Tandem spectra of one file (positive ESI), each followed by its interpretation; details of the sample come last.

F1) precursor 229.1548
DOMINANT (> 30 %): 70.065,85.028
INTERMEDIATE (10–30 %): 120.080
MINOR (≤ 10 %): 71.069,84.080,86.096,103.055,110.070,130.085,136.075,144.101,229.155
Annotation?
C11H21N2O3+; most likely C11H20N2O3 as [M+H]+. No structure assigned. Class: Carboxylic acids and derivatives. Confidence 0.81. RT = 0.6 min.
Peak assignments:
  229.155 precursor
  144.101 C7H14NO2+ (C4H7NO lost)
  103.055 C8H7+
  86.096 C5H12N+
  85.028 C4H5O2+
  84.080 C5H10N+
  70.065 C4H8N+

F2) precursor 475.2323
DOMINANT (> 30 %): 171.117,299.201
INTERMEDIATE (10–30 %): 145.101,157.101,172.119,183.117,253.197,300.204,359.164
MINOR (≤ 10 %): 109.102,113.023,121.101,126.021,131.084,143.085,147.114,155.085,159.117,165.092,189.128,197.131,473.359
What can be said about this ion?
C26H35O8+; most likely C26H34O8 as [M+H]+. No structure assigned. Confidence 0.91. RT = 4.7 min.
Peak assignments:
  359.164 C24H23O3+
  299.201 C20H27O2+
  253.197 C19H25+
  197.131 C15H17+
  189.128 C13H17O+
  183.117 C14H15+
  171.117 C13H15+
  165.092 C10H13O2+
  159.117 C12H15+
  157.101 C12H13+
  155.085 C12H11+
  145.101 C11H13+
  143.085 C11H11+
  131.084 C10H11+
  121.101 C9H13+
  113.023 C5H5O3+
  109.102 C8H13+

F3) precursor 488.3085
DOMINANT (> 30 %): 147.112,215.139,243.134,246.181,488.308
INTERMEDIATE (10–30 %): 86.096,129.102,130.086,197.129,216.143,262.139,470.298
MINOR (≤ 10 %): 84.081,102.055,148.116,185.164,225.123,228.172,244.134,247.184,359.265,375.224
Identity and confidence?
C22H42N5O7+; most likely C22H41N5O7 as [M+H]+. No structure assigned. Class: Polypeptides. Confidence 0.98. RT = 0.6 min.
Chance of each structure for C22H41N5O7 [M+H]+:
  CC(C)CC(NC(=O)C(N)CCC(=O)O)C(=O)NC(C(=O)NC(CCCCN)C(=O)O)C(C)C (in silico) 0.08
  CCC(C)C(NC(=O)C(N)CCC(=O)O)C(=O)NC(C(=O)NC(CCCCN)C(=O)O)C(C)C (in silico) 0.07
  other 0.85
Peak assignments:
  470.298 C22H40N5O6+ (H2O lost)
  359.265 C17H35N4O4+
  262.139 C10H20N3O5+
  246.181 C11H24N3O3+
  243.134 C11H19N2O4+
  225.123 C11H17N2O3+
  215.139 C10H19N2O3+
  197.129 C10H17N2O2+
  185.164 C10H21N2O+
  102.055 C4H8NO2+
  86.096 C5H12N+
  84.081 C5H10N+

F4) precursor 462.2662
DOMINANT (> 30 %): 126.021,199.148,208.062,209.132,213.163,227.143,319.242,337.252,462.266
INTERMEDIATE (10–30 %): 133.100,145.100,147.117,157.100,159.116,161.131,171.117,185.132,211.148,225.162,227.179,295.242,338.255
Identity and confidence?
Level 3: related to the [M+H-2H2O]+ ion of Taurodeoxycholic acid, CC(CCC(=O)NCCS(=O)(=O)O)C1CCC2C3CCC4CC(O)CCC4(C)C3CC(O)C12C, with -H2 (-2.0157 Da). Ion formula C26H40NO4S+. Treat the relationship as a lead only. RT = 4.2 min.
Peak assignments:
  462.266 precursor
  337.252 C24H33O+
  227.179 C17H23+
  227.143 C16H19O+
  225.162 C17H21+
  213.163 C16H21+
  211.148 C16H19+
  209.132 C16H17+
  199.148 C15H19+
  185.132 C14H17+
  171.117 C13H15+
  161.131 C12H17+
  159.116 C12H15+
  157.100 C12H13+
  145.100 C11H13+
  133.100 C10H13+
  126.021 C2H8NO3S+

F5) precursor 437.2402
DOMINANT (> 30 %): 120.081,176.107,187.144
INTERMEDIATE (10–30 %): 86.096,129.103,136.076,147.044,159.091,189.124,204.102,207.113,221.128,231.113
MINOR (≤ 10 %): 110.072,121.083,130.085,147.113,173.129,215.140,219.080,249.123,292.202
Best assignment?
C21H33N4O6+; most likely C21H32N4O6 as [M+H]+. No structure assigned. Class: Polypeptides. Confidence 0.94. RT = 3.2 min.
Peak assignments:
  292.202 C16H26N3O2+
  249.123 C13H17N2O3+
  231.113 C13H15N2O2+
  221.128 C12H17N2O2+
  219.080 C16H11O+
  207.113 C11H15N2O2+
  204.102 C12H14NO2+
  189.124 C8H17N2O3+
  187.144 C9H19N2O2+
  176.107 C11H14NO+
  173.129 C8H17N2O2+
  159.091 C10H11N2+
  147.044 C9H7O2+
  110.072 C5H8N3+
  86.096 C5H12N+

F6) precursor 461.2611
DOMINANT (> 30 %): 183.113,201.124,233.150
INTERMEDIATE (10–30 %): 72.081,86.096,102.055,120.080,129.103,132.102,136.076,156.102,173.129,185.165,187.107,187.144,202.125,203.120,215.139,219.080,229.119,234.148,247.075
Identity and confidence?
C20H37N4O8+; most likely C20H36N4O8 as [M+H]+. No structure assigned. Confidence 0.95. RT = 2.9 min.
Chance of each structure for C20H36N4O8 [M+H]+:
  CC(C)CC(NC(=O)C(NC(=O)C(NC(=O)C(N)CCC(=O)O)C(C)C)C(C)O)C(=O)O (in silico) 0.08
  CCC(C)C(NC(=O)C(NC(=O)C(NC(=O)C(N)CCC(=O)O)C(C)C)C(C)O)C(=O)O (in silico) 0.05
  other 0.87
Peak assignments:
  247.075 C17H11O2+
  234.148 C14H20NO2+
  233.150 C10H21N2O4+
  229.119 C10H17N2O4+
  219.080 C16H11O+
  215.139 C10H19N2O3+
  201.124 C9H17N2O3+
  187.144 C9H19N2O2+
  187.107 C8H15N2O3+
  185.165 C10H21N2O+
  183.113 C9H15N2O2+
  173.129 C8H17N2O2+
  156.102 C8H14NO2+
  132.102 C6H14NO2+
  102.055 C4H8NO2+
  86.096 C5H12N+
  72.081 C4H10N+

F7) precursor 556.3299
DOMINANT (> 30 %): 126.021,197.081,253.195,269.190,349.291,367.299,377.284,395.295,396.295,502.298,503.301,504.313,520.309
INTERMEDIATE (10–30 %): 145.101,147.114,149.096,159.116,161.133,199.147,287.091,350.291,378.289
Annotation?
C29H50NO7S+; most likely C29H49NO7S as [M+H]+. No structure assigned. Class: Steroids and steroid derivatives. Confidence 0.83. RT = 4.6 min.
Chance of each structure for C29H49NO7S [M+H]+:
  CC(=CCCC(C)C1CCC2C3C(O)C(O)C4CC(O)CCC4(C)C3CCC12C)C(=O)NCCS(=O)(=O)O (in silico) 0.07
  CC(CCCC(C)C1CCC2C3C(=O)CC4CC(O)CCC4(C)C3CC(O)C12C)C(=O)NCCS(=O)(=O)O (in silico) 0.03
  other 0.90
Peak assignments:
  520.309 C29H46NO5S+ (2 H2O lost)
  502.298 C29H44NO4S+ (3 H2O lost)
  253.195 C19H25+
  199.147 C15H19+
  197.081 C10H13O4+
  161.133 C12H17+
  159.116 C12H15+
  149.096 C10H13O+
  145.101 C11H13+
  126.021 C2H8NO3S+

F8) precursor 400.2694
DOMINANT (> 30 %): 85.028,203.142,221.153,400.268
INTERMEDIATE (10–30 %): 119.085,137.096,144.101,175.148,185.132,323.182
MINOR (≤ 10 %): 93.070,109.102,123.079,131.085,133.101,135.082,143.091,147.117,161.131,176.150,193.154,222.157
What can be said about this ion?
Fragments are those of a acylcarnitine. Mass fits CAR 14:2;O2, C21H37NO6, as [M+H]+. RT = 4.5 min.
Peak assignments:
  400.268 precursor
  323.182 C18H27O5+ (C3H11NO lost)
  221.153 C14H21O2+
  203.142 C14H19O+
  185.132 C14H17+
  175.148 C13H19+
  161.131 C12H17+
  144.101 C7H14NO2+
  137.096 C9H13O+
  135.082 C9H11O+
  133.101 C10H13+
  131.085 C10H11+
  123.079 C8H11O+
  119.085 C9H11+
  109.102 C8H13+
  93.070 C7H9+
  85.028 C4H5O2+

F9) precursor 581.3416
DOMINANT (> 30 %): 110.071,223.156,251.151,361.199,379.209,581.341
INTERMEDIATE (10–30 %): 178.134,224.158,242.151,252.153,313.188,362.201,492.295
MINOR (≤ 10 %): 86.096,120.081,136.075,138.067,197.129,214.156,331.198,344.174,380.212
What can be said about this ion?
C26H45N8O7+; most likely C26H44N8O7 as [M+H]+. No structure assigned. Class: Polypeptides. Confidence 0.90. RT = 3.3 min.
Chance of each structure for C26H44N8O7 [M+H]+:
  CC(C)CC(NC(=O)C(N)Cc1cnc[nH]1)C(=O)NC(CCC(N)=O)C(=O)NC(CC(C)C)C(=O)NC(C)C(=O)O (in silico) 0.08
  CC(C)CC(N)C(=O)NC(Cc1cnc[nH]1)C(=O)NC(CCC(N)=O)C(=O)NC(CC(C)C)C(=O)NC(C)C(=O)O (in silico) 0.04
  other 0.88
Peak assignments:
  581.341 precursor
  492.295 C23H38N7O5+ (C3H7NO2 lost)
  242.151 C11H20N3O3+
  214.156 C10H20N3O2+
  197.129 C10H17N2O2+
  178.134 C10H16N3+
  138.067 C6H8N3O+
  110.071 C5H8N3+
  86.096 C5H12N+

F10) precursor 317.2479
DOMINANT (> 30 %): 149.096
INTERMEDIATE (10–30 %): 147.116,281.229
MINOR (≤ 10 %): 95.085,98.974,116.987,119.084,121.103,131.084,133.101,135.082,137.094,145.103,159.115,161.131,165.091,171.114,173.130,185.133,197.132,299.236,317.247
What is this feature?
Composition C21H33O2+; not identified further. Confidence 0.99. RT = 4.6 min.
Chance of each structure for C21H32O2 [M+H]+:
  CC(=O)C1=CCC2C3CCC4CC(O)CCC4(C)C3CCC12C 0.22
  Aglawone, CC=C1C(=O)CC2C3CCC4CC(O)CCC4(C)C3CCC12C 0.05
  CC(=O)C1CC(=O)C2C3CCC4CCCCC4(C)C3CCC12C 0.04
  CC12CCC(O)CC1CCC1C2CCC23CCC(=O)C2CCC13 0.04
  other 0.65
Peak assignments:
  317.247 precursor
  299.236 C21H31O+ (H2O lost)
  281.229 C21H29+ (2 H2O lost)
  185.133 C14H17+
  165.091 C10H13O2+
  161.131 C12H17+
  159.115 C12H15+
  149.096 C10H13O+
  135.082 C9H11O+
  133.101 C10H13+
  131.084 C10H11+
  121.103 C9H13+
  95.085 C7H11+

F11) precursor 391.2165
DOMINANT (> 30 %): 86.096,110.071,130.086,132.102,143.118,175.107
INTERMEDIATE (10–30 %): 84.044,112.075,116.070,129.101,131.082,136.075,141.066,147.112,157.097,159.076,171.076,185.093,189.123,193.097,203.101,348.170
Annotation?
C16H31N4O7+; most likely C16H30N4O7 as [M+H]+. No structure assigned. Class: Polypeptides. Confidence 0.93. RT = 1.1 min.
Chance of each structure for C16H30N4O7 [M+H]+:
  CCC(C)C(NC(=O)CNC(=O)C(NC(=O)C(N)C(C)O)C(C)O)C(=O)O (in silico) 0.05
  CC(C)CC(NC(=O)CNC(=O)C(NC(=O)C(N)C(C)O)C(C)O)C(=O)O (in silico) 0.05
  other 0.90
Peak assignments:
  203.101 C8H15N2O4+
  193.097 C10H13N2O2+
  189.123 C8H17N2O3+
  185.093 C8H13N2O3+
  171.076 C7H11N2O3+
  159.076 C6H11N2O3+
  157.097 C7H13N2O2+
  143.118 C7H15N2O+
  141.066 C6H9N2O2+
  132.102 C6H14NO2+
  131.082 C5H11N2O2+
  116.070 C5H10NO2+
  110.071 C5H8N3+
  86.096 C5H12N+
  84.044 C4H6NO+

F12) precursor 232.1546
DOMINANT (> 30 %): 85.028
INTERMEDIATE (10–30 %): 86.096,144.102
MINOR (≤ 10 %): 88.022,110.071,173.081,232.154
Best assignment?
[M+H]+ of CAR 4:0, C11H21NO4; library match, given at the level the spectrum supports. RT = 0.7 min.
Peak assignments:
  232.154 precursor
  173.081 C8H13O4+ (C3H9N lost)
  144.102 C7H14NO2+ (C4H8O2 lost)
  85.028 C4H5O2+

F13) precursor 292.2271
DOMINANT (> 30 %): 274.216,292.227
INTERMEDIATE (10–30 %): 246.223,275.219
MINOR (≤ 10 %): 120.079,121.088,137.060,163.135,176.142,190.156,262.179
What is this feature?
C18H30NO2+; most likely C18H29NO2 as [M+H]+. No structure assigned. Confidence 0.98. RT = 4.4 min.
Peak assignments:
  292.227 precursor
  274.216 C18H28NO+ (H2O lost)
  262.179 C16H24NO2+ (C2H6 lost)
  246.223 C17H28N+ (CH2O2 lost)
  176.142 C12H18N+
  137.060 C8H9O2+

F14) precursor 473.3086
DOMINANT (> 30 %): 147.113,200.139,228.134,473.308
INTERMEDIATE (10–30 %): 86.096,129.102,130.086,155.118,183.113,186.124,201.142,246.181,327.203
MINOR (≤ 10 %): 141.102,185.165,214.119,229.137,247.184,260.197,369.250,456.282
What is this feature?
C21H41N6O6+; most likely C21H40N6O6 as [M+H]+. No structure assigned. Class: Polypeptides. Confidence 0.99. RT = 0.6 min.
Chance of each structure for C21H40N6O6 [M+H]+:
  CC(C)CC(NC(=O)C(N)CC(N)=O)C(=O)NC(C(=O)NC(CCCCN)C(=O)O)C(C)C (in silico) 0.08
  CCC(C)C(NC(=O)C(N)CC(N)=O)C(=O)NC(C(=O)NC(CCCCN)C(=O)O)C(C)C (in silico) 0.06
  other 0.86
Peak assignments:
  473.308 precursor
  456.282 C21H38N5O6+ (NH3 lost)
  369.250 C18H33N4O4+
  260.197 C12H26N3O3+
  246.181 C11H24N3O3+
  228.134 C10H18N3O3+
  214.119 C9H16N3O3+
  200.139 C9H18N3O2+
  186.124 C8H16N3O2+
  185.165 C10H21N2O+
  183.113 C9H15N2O2+
  155.118 C8H15N2O+
  141.102 C7H13N2O+
  86.096 C5H12N+

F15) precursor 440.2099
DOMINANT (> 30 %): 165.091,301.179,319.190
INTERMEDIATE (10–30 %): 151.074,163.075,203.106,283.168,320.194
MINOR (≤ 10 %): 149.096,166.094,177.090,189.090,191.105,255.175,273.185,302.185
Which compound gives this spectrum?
Composition C22H34NO6S+; not identified further. Confidence 0.92. RT = 4.4 min.
Peak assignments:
  301.179 C19H25O3+
  283.168 C19H23O2+
  203.106 C13H15O2+
  191.105 C12H15O2+
  189.090 C12H13O2+
  177.090 C11H13O2+
  165.091 C10H13O2+
  163.075 C10H11O2+
  151.074 C9H11O2+
  149.096 C10H13O+

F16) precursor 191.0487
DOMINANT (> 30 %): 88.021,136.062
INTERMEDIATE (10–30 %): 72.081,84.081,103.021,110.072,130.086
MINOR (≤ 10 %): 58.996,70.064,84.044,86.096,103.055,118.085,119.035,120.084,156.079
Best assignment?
C6H11N2O3S+; most likely C6H10N2O3S as [M+H]+. No structure assigned. Confidence 0.91. RT = 0.3 min.
Chance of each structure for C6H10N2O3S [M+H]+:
  2-[[(4R)-1,3-thiazolidine-4-carbonyl]amino]acetic acid, O=C(O)CNC(=O)C1CSCN1 (in silico) 0.12
  other 0.88
Peak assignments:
  103.021 C4H7OS+ (C2H4N2O2 lost)
  88.021 C3H6NS+
  84.081 C5H10N+
  84.044 C4H6NO+
  72.081 C4H10N+
  70.064 C4H8N+
  58.996 C2H3S+

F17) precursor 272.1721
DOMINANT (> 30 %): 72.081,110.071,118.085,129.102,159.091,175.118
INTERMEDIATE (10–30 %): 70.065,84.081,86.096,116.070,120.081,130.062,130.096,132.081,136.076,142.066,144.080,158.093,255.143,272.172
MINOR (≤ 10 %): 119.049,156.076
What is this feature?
C11H22N5O3+; most likely C11H21N5O3 as [M+H]+. No structure assigned. Class: Carboxylic acids and derivatives. Confidence 0.92. RT = 1.0 min.
Chance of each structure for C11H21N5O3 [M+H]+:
  Prolylarginine, N=C(N)NCCCC(NC(=O)C1CCCN1)C(=O)O 0.20
  other 0.80
Peak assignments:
  272.172 precursor
  255.143 C11H19N4O3+ (NH3 lost)
  159.091 C10H11N2+
  158.093 C6H12N3O2+
  156.076 C6H10N3O2+
  132.081 C9H10N+
  119.049 C8H7O+
  116.070 C5H10NO2+
  110.071 C5H8N3+
  86.096 C5H12N+
  84.081 C5H10N+
  72.081 C4H10N+
  70.065 C4H8N+

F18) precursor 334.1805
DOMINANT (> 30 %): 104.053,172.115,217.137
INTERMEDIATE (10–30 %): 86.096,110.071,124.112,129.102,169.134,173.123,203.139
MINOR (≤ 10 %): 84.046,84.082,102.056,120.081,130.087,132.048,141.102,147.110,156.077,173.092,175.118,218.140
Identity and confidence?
C14H28N3O4S+; most likely C14H27N3O4S as [M+H]+. No structure assigned. Confidence 0.97. RT = 1.6 min.
Peak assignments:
  217.137 C10H21N2OS+
  203.139 C9H19N2O3+
  173.092 C7H13N2O3+
  172.115 C9H18NS+
  169.134 C9H17N2O+
  156.077 C6H10N3O2+
  141.102 C7H13N2O+
  132.048 C5H10NOS+
  124.112 C8H14N+
  110.071 C5H8N3+
  104.053 C4H10NS+
  102.056 C4H8NO2+
  86.096 C5H12N+
  84.082 C5H10N+
  84.046 C4H6NO+

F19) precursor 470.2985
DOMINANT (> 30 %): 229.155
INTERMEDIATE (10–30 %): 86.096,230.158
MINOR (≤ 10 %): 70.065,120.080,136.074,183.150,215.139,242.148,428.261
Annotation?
C22H40N5O6+; most likely C22H39N5O6 as [M+H]+. No structure assigned. Class: Polypeptides. Confidence 0.91. RT = 3.7 min.
Peak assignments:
  229.155 C11H21N2O3+
  215.139 C10H19N2O3+
  183.150 C10H19N2O+
  86.096 C5H12N+
  70.065 C4H8N+

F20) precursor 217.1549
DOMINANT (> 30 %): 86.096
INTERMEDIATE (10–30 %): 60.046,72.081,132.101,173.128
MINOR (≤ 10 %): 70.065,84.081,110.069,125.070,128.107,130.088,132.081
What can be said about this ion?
C10H21N2O3+; most likely C10H20N2O3 as [M+H]+. No structure assigned. Class: Carboxylic acids and derivatives. Confidence 0.94. RT = 0.5 min.
Peak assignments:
  173.128 C8H17N2O2+ (C2H4O lost)
  132.101 C6H14NO2+ (C4H7NO lost)
  132.081 C9H10N+ (CH11NO3 lost)
  128.107 C7H14NO+ (C3H7NO2 lost)
  86.096 C5H12N+
  84.081 C5H10N+
  72.081 C4H10N+
  70.065 C4H8N+
  60.046 C2H6NO+

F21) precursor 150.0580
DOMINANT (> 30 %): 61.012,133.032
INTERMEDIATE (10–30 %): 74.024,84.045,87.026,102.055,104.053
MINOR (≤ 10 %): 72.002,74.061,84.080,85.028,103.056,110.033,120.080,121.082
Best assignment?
Composition C5H12NO2S+; not identified further. Class: Carboxylic acids and derivatives. Confidence 1.00. RT = 0.3 min.
Peak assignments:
  133.032 C5H9O2S+ (NH3 lost)
  104.053 C4H10NS+ (CH2O2 lost)
  102.055 C4H8NO2+ (CH4S lost)
  87.026 C4H7S+ (CH5NO2 lost)
  85.028 C4H5O2+ (CH7NS lost)
  84.080 C5H10N+ (H2O2S lost)
  84.045 C4H6NO+ (CH6OS lost)
  74.061 C3H8NO+ (C2H4OS lost)
  74.024 C2H4NO2+ (C3H8S lost)
  61.012 C2H5S+ (C3H7NO2 lost)

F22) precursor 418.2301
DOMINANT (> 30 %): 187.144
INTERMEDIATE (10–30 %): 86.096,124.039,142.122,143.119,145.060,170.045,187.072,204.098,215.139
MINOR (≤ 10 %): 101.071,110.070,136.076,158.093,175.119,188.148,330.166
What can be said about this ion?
C17H32N5O7+; most likely C17H31N5O7 as [M+H]+. No structure assigned. Confidence 0.98. RT = 0.8 min.
Chance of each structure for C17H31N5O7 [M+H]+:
  CCC(C)C(NC(=O)C(N)C(C)O)C(=O)NC(CC(N)=O)C(=O)NC(C)C(=O)O (in silico) 0.04
  CC(C)CC(NC(=O)C(N)C(C)O)C(=O)NC(CC(N)=O)C(=O)NC(C)C(=O)O (in silico) 0.04
  CC(C)CC(N)C(=O)NC(C(=O)NC(CC(N)=O)C(=O)NC(C)C(=O)O)C(C)O (in silico) 0.03
  other 0.89
Peak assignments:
  330.166 C14H24N3O6+ (C3H8N2O lost)
  215.139 C10H19N2O3+
  204.098 C7H14N3O4+
  187.144 C9H19N2O2+
  187.072 C7H11N2O4+
  158.093 C6H12N3O2+
  145.060 C5H9N2O3+
  143.119 C7H15N2O+
  142.122 C8H16NO+
  124.039 C6H6NO2+
  110.070 C5H8N3+
  101.071 C4H9N2O+
  86.096 C5H12N+

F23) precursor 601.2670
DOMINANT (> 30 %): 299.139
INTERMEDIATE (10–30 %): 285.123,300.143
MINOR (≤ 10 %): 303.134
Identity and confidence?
Composition C33H37N4O7+; not identified further. Class: Tetrapyrroles and derivatives. Confidence 0.95. RT = 5.1 min.
Peak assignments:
  303.134 C16H19N2O4+
  285.123 C16H17N2O3+

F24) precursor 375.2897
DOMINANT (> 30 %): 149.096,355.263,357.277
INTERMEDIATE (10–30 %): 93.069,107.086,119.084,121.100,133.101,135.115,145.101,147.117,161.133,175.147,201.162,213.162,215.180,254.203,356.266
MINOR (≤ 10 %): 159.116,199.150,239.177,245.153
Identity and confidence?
Composition C24H39O3+; not identified further. Confidence 0.97. RT = 5.4 min.
Peak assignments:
  357.277 C24H37O2+ (H2O lost)
  245.153 C16H21O2+
  215.180 C16H23+
  213.162 C16H21+
  201.162 C15H21+
  199.150 C15H19+
  175.147 C13H19+
  161.133 C12H17+
  159.116 C12H15+
  149.096 C10H13O+
  145.101 C11H13+
  135.115 C10H15+
  133.101 C10H13+
  121.100 C9H13+
  119.084 C9H11+
  107.086 C8H11+
  93.069 C7H9+

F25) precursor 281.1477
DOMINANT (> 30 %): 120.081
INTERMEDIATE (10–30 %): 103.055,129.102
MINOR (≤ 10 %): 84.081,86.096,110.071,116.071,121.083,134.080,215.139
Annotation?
C14H21N2O4+; most likely C14H20N2O4 as [M+H]+. No structure assigned. Class: Carboxylic acids and derivatives. Confidence 0.94. RT = 2.0 min.
Chance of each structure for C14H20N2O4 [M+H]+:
  COC(=O)C(NC(=O)C(N)Cc1ccccc1)C(C)O (in silico) 0.21
  other 0.79
Peak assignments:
  215.139 C10H19N2O3+ (C4H2O lost)
  134.080 C5H12NO3+
  116.071 C5H10NO2+
  103.055 C8H7+
  86.096 C5H12N+
  84.081 C5H10N+

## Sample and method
Sample origin: Mus musculus
Acquired on: impact
Preparation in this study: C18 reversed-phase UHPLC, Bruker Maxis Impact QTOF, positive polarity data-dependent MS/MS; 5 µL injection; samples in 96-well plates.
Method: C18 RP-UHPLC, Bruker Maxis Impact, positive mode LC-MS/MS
